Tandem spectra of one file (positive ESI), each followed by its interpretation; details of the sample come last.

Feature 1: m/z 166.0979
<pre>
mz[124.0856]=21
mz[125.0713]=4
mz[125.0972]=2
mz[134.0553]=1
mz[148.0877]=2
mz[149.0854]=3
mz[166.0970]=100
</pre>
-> Ion C8H12N3O+, likely [M+H]+ of C8H11N3O; structure open. Eluted at 533 s.
Candidates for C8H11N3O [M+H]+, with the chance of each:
  N-(4,6-dimethylpyrimidin-2-yl)acetamide, CC(=O)Nc1nc(C)cc(C)n1: 0.05
  N-(2,5-dimethylpyrimidin-4-yl)acetamide, CC(=O)Nc1nc(C)ncc1C (in silico): 0.05
  none of these: 0.90
Assigned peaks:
  166.0970: C8H12N3O+ precursor
  148.0877: C8H10N3+ (H2O lost)
  125.0713: C6H9N2O+ (C2H3N lost)
  124.0856: C6H10N3+ (C2H2O lost)

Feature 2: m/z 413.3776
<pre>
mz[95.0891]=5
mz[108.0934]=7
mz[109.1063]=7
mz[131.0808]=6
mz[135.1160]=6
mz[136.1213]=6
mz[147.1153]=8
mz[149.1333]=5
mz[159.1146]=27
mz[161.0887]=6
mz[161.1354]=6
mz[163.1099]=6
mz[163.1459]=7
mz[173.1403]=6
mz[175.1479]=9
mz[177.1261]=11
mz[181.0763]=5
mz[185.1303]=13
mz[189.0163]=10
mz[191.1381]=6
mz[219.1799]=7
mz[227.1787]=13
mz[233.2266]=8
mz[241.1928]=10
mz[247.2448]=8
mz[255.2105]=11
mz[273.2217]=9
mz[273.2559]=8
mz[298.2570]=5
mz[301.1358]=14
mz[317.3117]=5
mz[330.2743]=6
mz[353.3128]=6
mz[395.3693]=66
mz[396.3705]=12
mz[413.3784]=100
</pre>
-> The ion is C29H49O+. Eluted at 497 s.
Candidates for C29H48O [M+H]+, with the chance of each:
  CCC1C=C2CC(=O)CCC2(C)C2CCC3(C)C(C(C)CCCC(C)C)CCC3C12: 0.07
  CCC(C=CC(C)C1CCC2C3CC=C4CC(O)CCC(C4)C3CCC12C)C(C)C: 0.04
  none of these: 0.89
Assigned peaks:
  413.3784: C29H49O+ precursor
  395.3693: C29H47+ (H2O lost)
  273.2559: C20H33+
  273.2217: C19H29O+
  255.2105: C19H27+
  233.2266: C17H29+
  227.1787: C17H23+
  177.1261: C12H17O+
  175.1479: C13H19+
  149.1333: C11H17+
  135.1160: C10H15+

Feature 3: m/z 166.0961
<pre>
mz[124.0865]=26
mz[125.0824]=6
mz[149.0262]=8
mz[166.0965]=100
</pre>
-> Ion C8H12N3O+, likely [M+H]+ of C8H11N3O; structure open. Eluted at 497 s.
Candidates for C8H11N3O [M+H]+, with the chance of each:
  N-(4,6-dimethylpyrimidin-2-yl)acetamide, CC(=O)Nc1nc(C)cc(C)n1: 0.30
  none of these: 0.70
Assigned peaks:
  166.0965: C8H12N3O+ precursor
  124.0865: C6H10N3+ (C2H2O lost)

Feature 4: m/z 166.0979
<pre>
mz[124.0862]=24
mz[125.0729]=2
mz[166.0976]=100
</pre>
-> Ion C8H12N3O+, likely [M+H]+ of C8H11N3O; structure open. Eluted at 564 s.
Candidates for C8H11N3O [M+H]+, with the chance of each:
  N-(4,6-dimethylpyrimidin-2-yl)acetamide, CC(=O)Nc1nc(C)cc(C)n1: 0.15
  none of these: 0.85
Assigned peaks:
  166.0976: C8H12N3O+ precursor
  124.0862: C6H10N3+ (C2H2O lost)

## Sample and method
Source: Homo sapiens
Mass spectrometer: maXis
Study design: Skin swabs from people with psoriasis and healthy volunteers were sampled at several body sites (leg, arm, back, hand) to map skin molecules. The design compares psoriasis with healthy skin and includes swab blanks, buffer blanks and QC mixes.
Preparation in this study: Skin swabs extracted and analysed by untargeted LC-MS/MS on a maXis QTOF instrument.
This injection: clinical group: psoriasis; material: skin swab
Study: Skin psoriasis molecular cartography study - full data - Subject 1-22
